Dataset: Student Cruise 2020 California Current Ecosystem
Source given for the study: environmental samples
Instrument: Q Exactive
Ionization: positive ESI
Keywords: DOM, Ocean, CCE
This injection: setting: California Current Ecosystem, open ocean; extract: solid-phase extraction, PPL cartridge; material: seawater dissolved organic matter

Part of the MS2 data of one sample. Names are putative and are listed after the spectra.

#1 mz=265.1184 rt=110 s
VS above 50% of base peak: m/z 265.1195 [precursor]
S 20-50%: m/z 247.1087 [C13H15N2O3+]
M 5-20%: m/z 87.0446 [C4H7O2+]	205.0988 [C11H13N2O2+]	221.1283 [C12H17N2O2+]	247.1448
W below 5%: m/z 97.0290 [C5H5O2+]	101.0605 [C5H9O2+]	104.9687	109.0651 [C7H9O+]	110.0605 [C6H8NO+]	111.0447 [C6H7O2+]	119.0859 [C9H11+]	123.0810	135.0808	137.0965	148.9947	162.0916 [C10H12NO+]	174.0920 [C11H12NO+]	177.1274 [C12H17O+]	188.0918 [C8H14NO4+]	203.1186 [C12H15N2O+]	206.1178 [C12H16NO2+]	219.1155	220.0978 [C12H14NO3+]	229.0979 [C13H13N2O2+]	233.0924 [C12H13N2O3+]	248.0919 [C13H14NO4+]
#2 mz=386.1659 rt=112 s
VS above 50% of base peak: m/z 155.0340 [C7H7O4+]
S 20-50%: m/z 173.0446 [C7H9O5+]
M 5-20%: m/z 83.0498 [C5H7O+]	85.0290 [C4H5O2+]	99.0446 [C5H7O2+]	111.0445 [C6H7O2+]	113.0236 [C5H5O3+]	127.0392 [C6H7O3+]	131.0342 [C5H7O4+]	159.0290 [C6H7O5+]	191.0552 [C7H11O6+]	351.1085
W below 5%: m/z 87.0446 [C4H7O2+]	95.0132 [C5H3O2+]	97.0287	117.0546	123.0079	129.0548 [C6H9O3+]	141.0186	145.0500 [C6H9O4+]	159.0655	261.1327	287.0917	305.1018	323.1151	333.0978	351.0716	369.1212
#3 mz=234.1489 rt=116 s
VS above 50% of base peak: m/z 234.1491 [precursor]
M 5-20%: m/z 83.0498 [C5H7O+]	97.0653 [C6H9O+]	110.0605 [C6H8NO+]	111.0445 [C6H7O2+]	111.0808 [C7H11O+]	128.0708 [C6H10NO2+]	139.0754 [C8H11O2+]	142.0864 [C7H12NO2+]	160.0971	170.0813	181.0860	184.0972	199.0970	202.1073
W below 5%: m/z 84.0451 [C4H6NO+]	99.0446 [C5H7O2+]	100.0763 [C5H10NO+]	116.0710 [C5H10NO2+]	125.0600 [C7H9O2+]	135.0807	143.0707	153.0914 [C9H13O2+]	163.0754 [C10H11O2+]	171.1015	185.0447	188.1068 [C12H14NO+]	216.1049
#4 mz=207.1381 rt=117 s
VS above 50% of base peak: m/z 207.1385 [precursor]
S 20-50%: m/z 149.0963 [C10H13O+]
M 5-20%: m/z 111.0445 [C6H7O2+]	147.0474	175.0616	176.1199 [C12H16O+•]	192.1147 [C12H16O2+•]
W below 5%: m/z 84.0576	85.0654 [C5H9O+]	87.0447 [C4H7O2+]	97.0291 [C5H5O2+]	99.0445 [C5H7O2+]	101.0605 [C5H9O2+]	105.0703 [C8H9+]	107.0861 [C8H11+]	115.0395	119.0857 [C9H11+]	129.0549	136.0884	143.0161	147.0806 [C10H11O+]	147.1167 [C11H15+]	161.0963 [C11H13O+]	163.0864	175.0427	177.0911 [C11H13O2+]	189.1028	189.1263
#5 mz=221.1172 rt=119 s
VS above 50% of base peak: m/z 179.1067 [C11H15O2+]	221.1173 [precursor]
S 20-50%: m/z 122.0729 [C8H10O+•]	177.1025	203.1187
M 5-20%: m/z 83.0495 [C5H7O+]	99.0445 [C5H7O2+]	111.0444 [C6H7O2+]	123.0808	129.0548 [C6H9O3+]	133.1014	143.0342	147.0806 [C10H11O+]	161.0961 [C11H13O+]	163.0754 [C10H11O2+]	175.1118 [C12H15O+]	189.0916 [C12H13O2+]	193.0981	203.0821
W below 5%: m/z 87.0447 [C4H7O2+]	97.0289 [C5H5O2+]	97.0650 [C6H9O+]	105.0702 [C8H9+]	115.0394 [C5H7O3+]	119.0859 [C9H11+]	135.0805	136.0619	163.1118 [C11H15O+]

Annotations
1 (265.1184): The ion is C13H17N2O4+.
2 (386.1659): C14H28NO11+; most likely C14H24O11 as [M+NH4]+. No structure assigned.
3 (234.1489): The ion is C14H20NO2+.
4 (207.1381): The ion is C13H19O2+.
5 (221.1172): The ion is C13H17O3+.
